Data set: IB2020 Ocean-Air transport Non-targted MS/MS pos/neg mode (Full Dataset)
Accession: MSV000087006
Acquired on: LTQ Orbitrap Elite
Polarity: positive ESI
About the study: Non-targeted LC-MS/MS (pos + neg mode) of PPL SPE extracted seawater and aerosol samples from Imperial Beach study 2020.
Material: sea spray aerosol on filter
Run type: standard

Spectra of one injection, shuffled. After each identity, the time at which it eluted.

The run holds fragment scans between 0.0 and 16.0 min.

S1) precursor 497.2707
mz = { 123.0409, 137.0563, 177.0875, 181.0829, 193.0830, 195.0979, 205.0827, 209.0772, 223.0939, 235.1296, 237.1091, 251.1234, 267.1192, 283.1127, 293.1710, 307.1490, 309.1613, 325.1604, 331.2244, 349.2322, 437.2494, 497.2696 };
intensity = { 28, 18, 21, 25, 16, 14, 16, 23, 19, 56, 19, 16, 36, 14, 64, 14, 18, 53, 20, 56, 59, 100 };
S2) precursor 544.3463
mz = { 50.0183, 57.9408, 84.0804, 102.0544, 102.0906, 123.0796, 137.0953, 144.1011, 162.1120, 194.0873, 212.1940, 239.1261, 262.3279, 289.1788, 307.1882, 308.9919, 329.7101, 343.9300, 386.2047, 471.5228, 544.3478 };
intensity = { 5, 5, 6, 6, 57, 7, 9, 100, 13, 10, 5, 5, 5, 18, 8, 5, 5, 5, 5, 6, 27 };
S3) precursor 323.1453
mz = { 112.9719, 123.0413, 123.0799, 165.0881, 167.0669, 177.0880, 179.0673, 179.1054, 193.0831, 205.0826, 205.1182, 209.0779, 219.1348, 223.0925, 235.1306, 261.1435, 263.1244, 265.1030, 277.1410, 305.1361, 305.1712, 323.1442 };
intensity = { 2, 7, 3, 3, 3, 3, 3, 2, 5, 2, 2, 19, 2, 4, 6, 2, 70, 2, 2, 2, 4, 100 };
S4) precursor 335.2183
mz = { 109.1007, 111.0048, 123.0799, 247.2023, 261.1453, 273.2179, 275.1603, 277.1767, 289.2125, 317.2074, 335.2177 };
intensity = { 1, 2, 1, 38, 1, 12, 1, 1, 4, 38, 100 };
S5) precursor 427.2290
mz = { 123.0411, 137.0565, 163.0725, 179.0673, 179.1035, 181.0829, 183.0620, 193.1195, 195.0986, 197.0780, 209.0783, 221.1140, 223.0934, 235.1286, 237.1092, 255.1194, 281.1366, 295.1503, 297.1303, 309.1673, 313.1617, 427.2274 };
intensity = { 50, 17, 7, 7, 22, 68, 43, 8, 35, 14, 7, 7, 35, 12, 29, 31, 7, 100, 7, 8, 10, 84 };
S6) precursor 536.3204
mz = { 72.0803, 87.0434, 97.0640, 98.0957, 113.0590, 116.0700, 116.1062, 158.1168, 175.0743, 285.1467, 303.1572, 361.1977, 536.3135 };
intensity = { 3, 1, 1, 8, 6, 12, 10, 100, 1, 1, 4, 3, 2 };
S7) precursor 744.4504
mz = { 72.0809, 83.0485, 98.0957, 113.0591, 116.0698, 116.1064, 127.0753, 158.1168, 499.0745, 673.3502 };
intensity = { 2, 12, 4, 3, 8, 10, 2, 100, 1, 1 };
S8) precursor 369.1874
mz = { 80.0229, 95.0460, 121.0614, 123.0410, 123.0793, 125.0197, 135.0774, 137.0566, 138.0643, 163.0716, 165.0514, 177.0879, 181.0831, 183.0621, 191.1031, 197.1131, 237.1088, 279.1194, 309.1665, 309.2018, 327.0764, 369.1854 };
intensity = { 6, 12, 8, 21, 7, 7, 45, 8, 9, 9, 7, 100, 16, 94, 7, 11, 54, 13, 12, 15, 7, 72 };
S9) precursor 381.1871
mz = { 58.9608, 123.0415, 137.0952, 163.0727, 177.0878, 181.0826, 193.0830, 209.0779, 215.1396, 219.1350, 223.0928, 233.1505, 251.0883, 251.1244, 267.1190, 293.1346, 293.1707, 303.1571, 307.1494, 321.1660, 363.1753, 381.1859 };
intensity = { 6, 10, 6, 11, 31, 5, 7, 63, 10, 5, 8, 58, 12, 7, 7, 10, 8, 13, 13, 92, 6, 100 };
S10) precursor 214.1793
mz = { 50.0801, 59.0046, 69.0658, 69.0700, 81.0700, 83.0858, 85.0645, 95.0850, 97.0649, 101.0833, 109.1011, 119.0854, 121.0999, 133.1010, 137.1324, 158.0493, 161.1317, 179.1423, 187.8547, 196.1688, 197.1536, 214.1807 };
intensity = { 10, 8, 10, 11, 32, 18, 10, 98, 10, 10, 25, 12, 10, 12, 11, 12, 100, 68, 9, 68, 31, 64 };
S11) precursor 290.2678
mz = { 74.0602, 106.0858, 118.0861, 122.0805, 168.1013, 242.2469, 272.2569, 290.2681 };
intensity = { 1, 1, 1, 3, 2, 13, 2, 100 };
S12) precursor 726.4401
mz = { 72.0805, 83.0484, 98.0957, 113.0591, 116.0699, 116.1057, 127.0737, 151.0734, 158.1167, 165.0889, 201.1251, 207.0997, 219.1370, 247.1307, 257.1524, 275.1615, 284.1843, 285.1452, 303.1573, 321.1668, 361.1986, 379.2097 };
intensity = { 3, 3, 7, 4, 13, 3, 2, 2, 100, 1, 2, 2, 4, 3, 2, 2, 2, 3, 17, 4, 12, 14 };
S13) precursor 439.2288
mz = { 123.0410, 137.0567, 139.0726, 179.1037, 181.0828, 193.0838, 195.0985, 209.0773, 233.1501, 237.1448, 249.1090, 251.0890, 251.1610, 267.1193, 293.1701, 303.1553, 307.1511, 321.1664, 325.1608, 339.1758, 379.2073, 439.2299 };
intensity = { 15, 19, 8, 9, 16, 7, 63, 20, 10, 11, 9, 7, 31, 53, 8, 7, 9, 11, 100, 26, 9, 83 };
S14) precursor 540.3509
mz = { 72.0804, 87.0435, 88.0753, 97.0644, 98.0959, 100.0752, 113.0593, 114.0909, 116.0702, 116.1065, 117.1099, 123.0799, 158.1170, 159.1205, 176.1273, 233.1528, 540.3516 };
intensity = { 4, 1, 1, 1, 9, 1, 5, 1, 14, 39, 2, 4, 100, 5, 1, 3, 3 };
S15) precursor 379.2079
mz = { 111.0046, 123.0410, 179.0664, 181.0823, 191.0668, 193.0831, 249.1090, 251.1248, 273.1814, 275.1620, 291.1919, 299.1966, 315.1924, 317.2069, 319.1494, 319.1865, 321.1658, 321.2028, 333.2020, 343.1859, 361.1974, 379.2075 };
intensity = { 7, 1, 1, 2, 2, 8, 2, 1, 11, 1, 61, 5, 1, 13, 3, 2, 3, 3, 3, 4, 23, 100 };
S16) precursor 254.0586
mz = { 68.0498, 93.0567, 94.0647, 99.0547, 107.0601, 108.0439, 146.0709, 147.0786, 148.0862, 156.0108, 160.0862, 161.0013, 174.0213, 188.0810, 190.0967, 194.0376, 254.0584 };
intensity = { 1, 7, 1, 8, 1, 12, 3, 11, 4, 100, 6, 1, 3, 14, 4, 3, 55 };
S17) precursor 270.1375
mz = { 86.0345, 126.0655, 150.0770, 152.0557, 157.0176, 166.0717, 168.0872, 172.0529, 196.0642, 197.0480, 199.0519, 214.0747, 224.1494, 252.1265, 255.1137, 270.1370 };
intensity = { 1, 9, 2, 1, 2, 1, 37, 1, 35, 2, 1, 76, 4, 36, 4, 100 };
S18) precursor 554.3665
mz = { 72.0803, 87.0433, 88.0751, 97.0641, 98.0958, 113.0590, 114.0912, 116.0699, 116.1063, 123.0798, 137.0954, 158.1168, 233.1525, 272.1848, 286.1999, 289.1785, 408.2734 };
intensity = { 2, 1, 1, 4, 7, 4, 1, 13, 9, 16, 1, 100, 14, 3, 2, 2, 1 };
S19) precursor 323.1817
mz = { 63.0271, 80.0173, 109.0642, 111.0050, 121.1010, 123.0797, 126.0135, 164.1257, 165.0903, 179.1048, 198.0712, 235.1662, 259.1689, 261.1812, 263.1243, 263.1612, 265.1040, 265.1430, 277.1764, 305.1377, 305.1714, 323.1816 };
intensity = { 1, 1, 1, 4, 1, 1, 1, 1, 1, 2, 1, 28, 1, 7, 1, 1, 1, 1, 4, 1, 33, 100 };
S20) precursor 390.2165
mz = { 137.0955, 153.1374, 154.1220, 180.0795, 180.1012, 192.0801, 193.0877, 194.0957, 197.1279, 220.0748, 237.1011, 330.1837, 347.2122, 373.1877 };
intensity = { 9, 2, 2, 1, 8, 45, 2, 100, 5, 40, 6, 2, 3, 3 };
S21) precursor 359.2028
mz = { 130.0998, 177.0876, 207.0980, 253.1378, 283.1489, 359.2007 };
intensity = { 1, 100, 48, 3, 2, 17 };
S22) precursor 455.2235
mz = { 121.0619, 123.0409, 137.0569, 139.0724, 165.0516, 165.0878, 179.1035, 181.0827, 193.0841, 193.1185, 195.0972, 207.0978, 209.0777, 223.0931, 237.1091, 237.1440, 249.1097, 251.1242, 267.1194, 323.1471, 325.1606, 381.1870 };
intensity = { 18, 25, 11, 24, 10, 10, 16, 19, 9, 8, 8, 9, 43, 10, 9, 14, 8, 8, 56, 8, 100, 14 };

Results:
S1 (497.2707): C24H42NaO9+; most likely C24H42O9 as [M+Na]+. No structure assigned. Confidence 0.96. Elutes at 7.1 min.
Peaks: m/z 497.2696 C24H42NaO9+ precursor; m/z 437.2494 C22H38NaO7+; m/z 349.2322 C19H34NaO4+; m/z 331.2244 C21H31O3+; m/z 325.1604 C15H26NaO6+; m/z 293.1710 C15H26NaO4+; m/z 267.1192 C12H20NaO5+; m/z 251.1234 C12H20NaO4+; m/z 237.1091 C11H18NaO4+; m/z 235.1296 C12H20NaO3+; m/z 223.0939 C10H16NaO4+; m/z 209.0772 C9H14NaO4+; m/z 205.0827 C10H14NaO3+; m/z 195.0979 C9H16NaO3+; m/z 193.0830 C9H14NaO3+; m/z 181.0829 C8H14NaO3+; m/z 177.0875 C9H14NaO2+; m/z 137.0563 C6H10NaO2+; m/z 123.0409 C5H8NaO2+
S2 (544.3463): C28H50NO9+; most likely C28H49NO9 as [M+H]+. No structure assigned. Confidence 0.92. Elutes at 6.1 min.
Peaks: m/z 544.3478 C28H50NO9+ precursor; m/z 307.1882 C18H27O4+; m/z 289.1788 C18H25O3+; m/z 239.1261 C13H19O4+; m/z 162.1120 C7H16NO3+; m/z 144.1011 C7H14NO2+; m/z 137.0953 C9H13O+; m/z 123.0796 C8H11O+; m/z 102.0906 C5H12NO+; m/z 102.0544 C4H8NO2+; m/z 84.0804 C5H10N+
Possible structures for C28H49NO9 [M+H]+ (probability): CCC(O)C(C)(O)C1OC(=O)C(C)C(O)C(C)C(OC2OC(C)CC(NC)C2O)C2(C)CC(C)=C(O2)C1C: 0.11; CCC1OC(=O)C(C)C(O)C(C)C(OC2OC(C)CC(NC)C2O)C2(C)CC(C)C3(O2)OC1(C)C(O)C3C (in silico): 0.07; CCC1OC(=O)C(C)C(O)C(C)C(OC2OC(C)CC(NC)C2O)C2(C)CC(C)=C(O2)C(C)C(O)C1(C)O (in silico): 0.04; something else: 0.78
S3 (323.1453): C15H24NaO6+; most likely C15H24O6 as [M+Na]+. No structure assigned. Confidence 0.95. Elutes at 5.6 min.
Peaks: m/z 323.1442 C15H24NaO6+ precursor; m/z 263.1244 C13H20NaO4+; m/z 223.0925 C10H16NaO4+; m/z 209.0779 C9H14NaO4+; m/z 193.0831 C9H14NaO3+; m/z 177.0880 C9H14NaO2+; m/z 167.0669 C7H12NaO3+; m/z 165.0881 C8H14NaO2+; m/z 123.0413 C5H8NaO2+
S4 (335.2183): C18H32NaO4+; most likely C18H32O4 as [M+Na]+. No structure assigned. Confidence 0.99. Elutes at 8.5 min.
Peaks: m/z 335.2177 C18H32NaO4+ precursor; m/z 317.2074 C18H30NaO3+; m/z 289.2125 C17H30NaO2+; m/z 273.2179 C17H30NaO+; m/z 247.2023 C15H28NaO+; m/z 111.0048 C3H4NaO3+
S5 (427.2290): C20H36NaO8+; most likely C20H36O8 as [M+Na]+. No structure assigned. Confidence 0.97. Elutes at 5.8 min.
Peaks: m/z 427.2274 C20H36NaO8+ precursor; m/z 313.1617 C14H26NaO6+; m/z 309.1673 C17H25O5+; m/z 297.1303 C13H22NaO6+; m/z 295.1503 C14H24NaO5+; m/z 255.1194 C11H20NaO5+; m/z 237.1092 C11H18NaO4+; m/z 235.1286 C12H20NaO3+; m/z 223.0934 C10H16NaO4+; m/z 221.1140 C11H18NaO3+; m/z 209.0783 C9H14NaO4+; m/z 197.0780 C8H14NaO4+; m/z 195.0986 C9H16NaO3+; m/z 193.1195 C10H18NaO2+; m/z 183.0620 C7H12NaO4+; m/z 181.0829 C8H14NaO3+; m/z 179.1035 C9H16NaO2+; m/z 179.0673 C8H12NaO3+; m/z 163.0725 C8H12NaO2+; m/z 137.0565 C6H10NaO2+; m/z 123.0411 C5H8NaO2+
S6 (536.3204): The ion is C29H46NO8+. Elutes at 6.3 min.
Peaks: m/z 536.3135 C29H46NO8+ precursor; m/z 303.1572 C18H23O4+; m/z 158.1168 C8H16NO2+; m/z 116.1062 C6H14NO+; m/z 116.0700 C5H10NO2+; m/z 113.0590 C6H9O2+; m/z 98.0957 C6H12N+
S7 (744.4504): The ion is C38H66NO13+. Elutes at 6.4 min.
Peaks: m/z 158.1168 C8H16NO2+; m/z 116.1064 C6H14NO+; m/z 116.0698 C5H10NO2+; m/z 98.0957 C6H12N+; m/z 83.0485 C5H7O+
S8 (369.1874): C17H30NaO7+; most likely C17H30O7 as [M+Na]+. No structure assigned. Elutes at 7.2 min.
Peaks: m/z 369.1854 C17H30NaO7+ precursor; m/z 309.1665 C15H26NaO5+; m/z 279.1194 C13H20NaO5+; m/z 237.1088 C11H18NaO4+; m/z 197.1131 C9H18NaO3+; m/z 191.1031 C10H16NaO2+; m/z 183.0621 C7H12NaO4+; m/z 181.0831 C8H14NaO3+; m/z 177.0879 C9H14NaO2+; m/z 165.0514 C7H10NaO3+; m/z 163.0716 C8H12NaO2+; m/z 137.0566 C6H10NaO2+; m/z 135.0774 C7H12NaO+; m/z 125.0197 C4H6NaO3+; m/z 123.0793 C8H11O+; m/z 123.0410 C5H8NaO2+; m/z 121.0614 C6H10NaO+; m/z 95.0460 C4H8NaO+
S9 (381.1871): C18H30NaO7+; most likely C18H30O7 as [M+Na]+. No structure assigned. Confidence 0.97. Elutes at 6.1 min.
Peaks: m/z 381.1859 C18H30NaO7+ precursor; m/z 363.1753 C18H28NaO6+; m/z 321.1660 C16H26NaO5+; m/z 307.1494 C15H24NaO5+; m/z 303.1571 C18H23O4+; m/z 293.1707 C15H26NaO4+; m/z 293.1346 C14H22NaO5+; m/z 267.1190 C12H20NaO5+; m/z 251.1244 C12H20NaO4+; m/z 251.0883 C11H16NaO5+; m/z 233.1505 C13H22NaO2+; m/z 223.0928 C10H16NaO4+; m/z 219.1350 C12H20NaO2+; m/z 215.1396 C13H20NaO+; m/z 209.0779 C9H14NaO4+; m/z 193.0830 C9H14NaO3+; m/z 181.0826 C8H14NaO3+; m/z 177.0878 C9H14NaO2+; m/z 163.0727 C8H12NaO2+; m/z 137.0952 C9H13O+; m/z 123.0415 C5H8NaO2+
S10 (214.1793): The ion is C12H24NO2+. Confidence 1.00. Elutes at 7.5 min.
Peaks: m/z 214.1807 C12H24NO2+ precursor; m/z 197.1536 C12H21O2+; m/z 196.1688 C12H22NO+; m/z 179.1423 C12H19O+; m/z 161.1317 C12H17+; m/z 137.1324 C10H17+; m/z 133.1010 C10H13+; m/z 121.0999 C9H13+; m/z 119.0854 C9H11+; m/z 109.1011 C8H13+; m/z 97.0649 C6H9O+; m/z 95.0850 C7H11+; m/z 85.0645 C5H9O+; m/z 83.0858 C6H11+; m/z 81.0700 C6H9+; m/z 69.0700 C5H9+
S11 (290.2678): C16H36NO3+; most likely C16H35NO3 as [M+H]+. No structure assigned. Confidence 0.77. Elutes at 7.5 min.
Peaks: m/z 290.2681 C16H36NO3+ precursor; m/z 272.2569 C16H34NO2+; m/z 242.2469 C15H32NO+; m/z 122.0805 C4H12NO3+; m/z 118.0861 C5H12NO2+; m/z 106.0858 C4H12NO2+; m/z 74.0602 C3H8NO+
Possible structures for C16H35NO3 [M+H]+ (probability): N,N-bis(2-hydroxyethyl)dodecan-1-amine oxide, CCCCCCCCCCCC[N+]([O-])(CCO)CCO: 0.46; something else: 0.54
S12 (726.4401): The ion is C38H64NO12+. Class: Organooxygen compounds. Elutes at 7.6 min.
Peaks: m/z 379.2097 C21H31O6+; m/z 361.1986 C21H29O5+; m/z 303.1573 C18H23O4+; m/z 219.1370 C14H19O2+; m/z 158.1167 C8H16NO2+; m/z 116.0699 C5H10NO2+; m/z 98.0957 C6H12N+
S13 (439.2288): C21H36NaO8+; most likely C21H36O8 as [M+Na]+. No structure assigned. Confidence 0.97. Elutes at 5.8 min.
Peaks: m/z 439.2299 C21H36NaO8+ precursor; m/z 379.2073 C19H32NaO6+; m/z 339.1758 C16H28NaO6+; m/z 325.1608 C15H26NaO6+; m/z 321.1664 C16H26NaO5+; m/z 307.1511 C15H24NaO5+; m/z 303.1553 C16H24NaO4+; m/z 293.1701 C15H26NaO4+; m/z 267.1193 C12H20NaO5+; m/z 251.1610 C13H24NaO3+; m/z 249.1090 C12H18NaO4+; m/z 237.1448 C12H22NaO3+; m/z 233.1501 C13H22NaO2+; m/z 209.0773 C9H14NaO4+; m/z 195.0985 C9H16NaO3+; m/z 181.0828 C8H14NaO3+; m/z 179.1037 C9H16NaO2+; m/z 139.0726 C6H12NaO2+; m/z 137.0567 C6H10NaO2+; m/z 123.0410 C5H8NaO2+
S14 (540.3509): The ion is C29H50NO8+. Confidence 1.00. Elutes at 6.3 min.
Peaks: m/z 540.3516 C29H50NO8+ precursor; m/z 158.1170 C8H16NO2+; m/z 123.0799 C8H11O+; m/z 116.1065 C6H14NO+; m/z 116.0702 C5H10NO2+; m/z 113.0593 C6H9O2+; m/z 98.0959 C6H12N+; m/z 72.0804 C4H10N+
S15 (379.2079): C19H32NaO6+; most likely C19H32O6 as [M+Na]+. No structure assigned. Confidence 0.95. Elutes at 7.0 min.
Peaks: m/z 379.2075 C19H32NaO6+ precursor; m/z 361.1974 C19H30NaO5+; m/z 333.2020 C18H30NaO4+; m/z 321.2028 C17H30NaO4+; m/z 321.1658 C16H26NaO5+; m/z 319.1494 C16H24NaO5+; m/z 317.2069 C18H30NaO3+; m/z 299.1966 C18H28NaO2+; m/z 291.1919 C16H28NaO3+; m/z 273.1814 C16H26NaO2+; m/z 193.0831 C9H14NaO3+; m/z 111.0046 C3H4NaO3+
Possible structures for C19H32O6 [M+Na]+ (probability): CC1CCCC2(C)OC2CCOC(=O)CC(O)C(C)C(=O)C(C)C1O: 0.14; CC1CCCC2OC2CCOC(=O)CC(O)C(C)(C)C(=O)C(C)C1O: 0.09; Octalactin A, CC(C)C(O)CC1OC1(C)C(=O)C(C)C1CCC(C)C(O)CC(=O)O1: 0.08; CCC1OC(=O)CC(O)C(C)C(O)C(C)CC(C)C(=O)C=CC1(C)O (in silico): 0.03; something else: 0.66
S16 (254.0586): C10H12N3O3S+; most likely C10H11N3O3S as [M+H]+. No structure assigned. Confidence 0.99. Elutes at 5.9 min.
Peaks: m/z 254.0584 C10H12N3O3S+ precursor; m/z 188.0810 C10H10N3O+; m/z 160.0862 C9H10N3+; m/z 156.0108 C6H6NO2S+; m/z 147.0786 C8H9N3+•; m/z 108.0439 C6H6NO+; m/z 99.0547 C4H7N2O+
S17 (270.1375): C11H20N5OS+; most likely C11H19N5OS as [M+H]+. No structure assigned. Confidence 0.99. Elutes at 6.2 min.
Peaks: m/z 270.1370 C11H20N5OS+ precursor; m/z 252.1265 C11H18N5S+; m/z 224.1494 C10H18N5O+; m/z 214.0747 C7H12N5OS+; m/z 196.0642 C7H10N5S+; m/z 168.0872 C6H10N5O+; m/z 126.0655 C5H8N3O+
Possible structures for C11H19N5OS [M+H]+ (probability): CS(=O)c1nc(NC2CC2)nc(NC(C)(C)C)n1: 0.49; something else: 0.51
S18 (554.3665): The ion is C30H52NO8+. Elutes at 7.5 min.
Peaks: m/z 233.1525 C15H21O2+; m/z 158.1168 C8H16NO2+; m/z 123.0798 C8H11O+; m/z 116.1063 C6H14NO+; m/z 116.0699 C5H10NO2+; m/z 113.0590 C6H9O2+; m/z 98.0958 C6H12N+; m/z 97.0641 C6H9O+
S19 (323.1817): C16H28NaO5+; most likely C16H28O5 as [M+Na]+. No structure assigned. Elutes at 7.0 min.
Peaks: m/z 323.1816 C16H28NaO5+ precursor; m/z 305.1714 C16H26NaO4+; m/z 277.1764 C15H26NaO3+; m/z 261.1812 C15H26NaO2+; m/z 235.1662 C13H24NaO2+; m/z 111.0050 C3H4NaO3+
S20 (390.2165): C24H28N3O2+; most likely C24H27N3O2 as [M+H]+. No structure assigned. Confidence 0.91. Elutes at 6.8 min.
Peaks: m/z 237.1011 C15H13N2O+; m/z 220.0748 C15H10NO+; m/z 197.1279 C10H17N2O2+; m/z 194.0957 C14H12N+; m/z 192.0801 C14H10N+; m/z 180.1012 C10H14NO2+; m/z 137.0955 C9H13O+
S21 (359.2028): The ion is C14H27N6O5+. Class: Organonitrogen compounds. Confidence 0.97. Elutes at 6.3 min.
Peaks: m/z 359.2007 C14H27N6O5+ precursor; m/z 177.0876 C7H9N6+
Possible structures for C14H28N6O6 [M+H-H2O]+ (probability): COCN(CO)c1nc(N(COC)COC)nc(N(COC)COC)n1: 0.30; something else: 0.70
S22 (455.2235): C21H36NaO9+; most likely C21H36O9 as [M+Na]+. No structure assigned. Elutes at 6.4 min.
Peaks: m/z 381.1870 C18H30NaO7+; m/z 325.1606 C15H26NaO6+; m/z 267.1194 C12H20NaO5+; m/z 251.1242 C12H20NaO4+; m/z 237.1091 C11H18NaO4+; m/z 223.0931 C10H16NaO4+; m/z 209.0777 C9H14NaO4+; m/z 207.0978 C10H16NaO3+; m/z 193.1185 C10H18NaO2+; m/z 181.0827 C8H14NaO3+; m/z 179.1035 C9H16NaO2+; m/z 165.0878 C8H14NaO2+; m/z 165.0516 C7H10NaO3+; m/z 139.0724 C6H12NaO2+; m/z 137.0569 C6H10NaO2+; m/z 123.0409 C5H8NaO2+; m/z 121.0619 C6H10NaO+
